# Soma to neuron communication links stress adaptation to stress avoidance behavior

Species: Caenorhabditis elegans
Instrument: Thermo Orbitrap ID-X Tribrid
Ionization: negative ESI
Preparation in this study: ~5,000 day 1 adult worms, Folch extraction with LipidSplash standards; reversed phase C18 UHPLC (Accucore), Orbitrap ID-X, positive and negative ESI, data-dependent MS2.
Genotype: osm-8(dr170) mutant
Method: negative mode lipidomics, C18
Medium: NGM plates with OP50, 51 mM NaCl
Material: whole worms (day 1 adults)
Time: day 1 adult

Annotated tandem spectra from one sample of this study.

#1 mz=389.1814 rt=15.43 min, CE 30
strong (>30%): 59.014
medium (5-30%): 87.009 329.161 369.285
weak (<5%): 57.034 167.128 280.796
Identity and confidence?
The ion is C18H29O9-.
Peak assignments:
57.034: C3H5O-
59.014: C2H3O2-
87.009: C3H3O3-
329.161: C16H25O7- (loss of C2H4O2)

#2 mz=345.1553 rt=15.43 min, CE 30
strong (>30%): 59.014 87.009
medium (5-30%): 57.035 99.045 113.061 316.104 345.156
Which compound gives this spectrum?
The ion is C16H25O8-.
Peak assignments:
57.035: C3H5O-
59.014: C2H3O2-
87.009: C3H3O3-
99.045: C5H7O2-
113.061: C6H9O2-
345.156: C16H25O8- precursor

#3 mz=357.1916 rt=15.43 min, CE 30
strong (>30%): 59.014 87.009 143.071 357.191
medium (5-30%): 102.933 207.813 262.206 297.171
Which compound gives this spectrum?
The ion is C18H29O7-.
Peak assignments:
59.014: C2H3O2-
87.009: C3H3O3-
143.071: C7H11O3-
297.171: C16H25O5- (loss of C2H4O2)
357.191: C18H29O7- precursor

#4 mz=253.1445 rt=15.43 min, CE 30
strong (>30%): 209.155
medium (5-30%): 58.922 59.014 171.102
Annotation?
The ion is C14H21O4-.
Chance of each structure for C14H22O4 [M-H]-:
C=C1C(=O)OC(CCCCCCCC)C1C(=O)O, p=8%
none of these, p=92%
Peak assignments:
59.014: C2H3O2- (loss of C12H18O2)
171.102: C9H15O3- (loss of C5H6O)
209.155: C13H21O2- (loss of CO2)

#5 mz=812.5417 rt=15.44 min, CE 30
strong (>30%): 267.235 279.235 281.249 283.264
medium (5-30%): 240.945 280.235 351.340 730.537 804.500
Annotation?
Unknown.

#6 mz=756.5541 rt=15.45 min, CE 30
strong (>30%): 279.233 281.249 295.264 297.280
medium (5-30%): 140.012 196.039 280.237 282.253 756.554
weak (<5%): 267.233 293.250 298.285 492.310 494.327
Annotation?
phosphatidylethanolamine; PE 37:2; C42H80NO8P; [M-H]-.
Peak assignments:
140.012: C2H7NO4P-
196.039: C5H11NO5P-
279.233: C18H31O2-
281.249: C18H33O2-
295.264: C19H35O2-
297.280: C19H37O2-
492.310: C24H47NO7P-
756.554: C42H79NO8P- precursor

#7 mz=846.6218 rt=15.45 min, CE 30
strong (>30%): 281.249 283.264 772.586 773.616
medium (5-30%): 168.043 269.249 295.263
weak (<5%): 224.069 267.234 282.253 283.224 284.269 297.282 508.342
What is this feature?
PC 18:0_18:1, C44H86NO8P, [M+CH3COO]-; phosphatidylcholine by its class-specific fragments. Double-bond positions are not determined.
Peak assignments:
168.043: C4H11NO4P-
269.249: C17H33O2-
281.249: C18H33O2-
283.264: C18H35O2-
295.263: C19H35O2-
772.586: C43H83NO8P- (loss of C3H6O2)

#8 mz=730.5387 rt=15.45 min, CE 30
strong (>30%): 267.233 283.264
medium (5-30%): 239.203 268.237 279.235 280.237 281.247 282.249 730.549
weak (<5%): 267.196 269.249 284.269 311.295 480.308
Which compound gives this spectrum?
Lipid: PE 17:1_18:0 (C40H78NO8P, [M-H]-). Possibly an in-source product of 5.
Peak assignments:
267.233: C17H31O2-
283.264: C18H35O2-

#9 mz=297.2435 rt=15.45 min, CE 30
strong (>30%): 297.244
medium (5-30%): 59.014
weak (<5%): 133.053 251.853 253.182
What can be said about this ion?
The ion is C18H33O3-.
Peak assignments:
59.014: C2H3O2-
253.182: C15H25O3- (loss of C3H8)
297.244: C18H33O3- precursor

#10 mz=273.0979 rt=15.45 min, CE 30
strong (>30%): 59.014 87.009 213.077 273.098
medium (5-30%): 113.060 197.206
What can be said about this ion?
The ion is C12H17O7-.
Peak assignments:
59.014: C2H3O2-
87.009: C3H3O3- (loss of C9H14O4)
113.060: C6H9O2- (loss of C6H8O5)
213.077: C10H13O5- (loss of C2H4O2)
273.098: C12H17O7- precursor

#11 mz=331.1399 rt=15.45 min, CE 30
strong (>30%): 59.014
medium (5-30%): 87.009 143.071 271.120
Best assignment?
The ion is C15H23O8-.
Peak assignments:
59.014: C2H3O2-
87.009: C3H3O3-
143.071: C7H11O3- (loss of C8H12O5)

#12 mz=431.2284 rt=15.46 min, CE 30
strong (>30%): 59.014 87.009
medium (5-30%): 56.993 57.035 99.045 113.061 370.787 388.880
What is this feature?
The ion is C21H35O9-.
Peak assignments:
57.035: C3H5O-
59.014: C2H3O2-
87.009: C3H3O3-
99.045: C5H7O2-
113.061: C6H9O2-

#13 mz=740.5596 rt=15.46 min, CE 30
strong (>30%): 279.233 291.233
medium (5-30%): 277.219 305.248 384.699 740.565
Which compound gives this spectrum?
Lipid PC O-34:3 (C42H80NO7P, [M-H]-); chains and positions are not fixed.
Peak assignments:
279.233: C18H31O2-
291.233: C19H31O2-
305.248: C20H33O2-
740.565: C42H79NO7P- precursor

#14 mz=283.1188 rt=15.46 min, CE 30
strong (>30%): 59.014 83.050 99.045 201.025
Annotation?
The ion is C14H19O6-.
Peak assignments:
59.014: C2H3O2-
83.050: C5H7O-
99.045: C5H7O2- (loss of C9H12O4)

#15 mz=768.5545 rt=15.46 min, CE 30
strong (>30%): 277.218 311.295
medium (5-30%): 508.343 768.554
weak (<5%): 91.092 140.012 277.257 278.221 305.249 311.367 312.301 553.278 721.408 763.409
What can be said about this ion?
Level 3: PE 18:3_20:0 | C43H80NO8P | [M-H]-.
Peak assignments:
140.012: C2H7NO4P-
277.218: C18H29O2-
311.295: C20H39O2-
768.554: C43H79NO8P- precursor

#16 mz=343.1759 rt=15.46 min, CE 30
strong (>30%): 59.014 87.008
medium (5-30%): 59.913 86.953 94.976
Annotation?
The ion is C17H27O7-.
Peak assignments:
59.014: C2H3O2-
87.008: C3H3O3-

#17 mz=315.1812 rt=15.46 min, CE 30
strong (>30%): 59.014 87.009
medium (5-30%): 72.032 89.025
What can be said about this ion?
The ion is C16H27O6-.
Peak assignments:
59.014: C2H3O2-
87.009: C3H3O3-
89.025: C3H5O3-

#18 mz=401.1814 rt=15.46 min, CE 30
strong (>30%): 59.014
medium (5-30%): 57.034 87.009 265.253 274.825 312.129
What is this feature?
The ion is C19H29O9-.
Peak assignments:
57.034: C3H5O-
59.014: C2H3O2-
87.009: C3H3O3-

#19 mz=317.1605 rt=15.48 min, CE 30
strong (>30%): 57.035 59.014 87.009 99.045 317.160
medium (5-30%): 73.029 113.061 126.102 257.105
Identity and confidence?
The ion is C15H25O7-.
Peak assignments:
57.035: C3H5O-
59.014: C2H3O2-
73.029: C3H5O2-
87.009: C3H3O3-
99.045: C5H7O2-
113.061: C6H9O2-
317.160: C15H25O7- precursor

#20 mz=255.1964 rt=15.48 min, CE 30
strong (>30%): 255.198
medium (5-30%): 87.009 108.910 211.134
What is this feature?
The ion is C15H27O3-.
Peak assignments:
87.009: C3H3O3- (loss of C12H24)
211.134: C12H19O3- (loss of C3H8)
255.198: C15H27O3- precursor
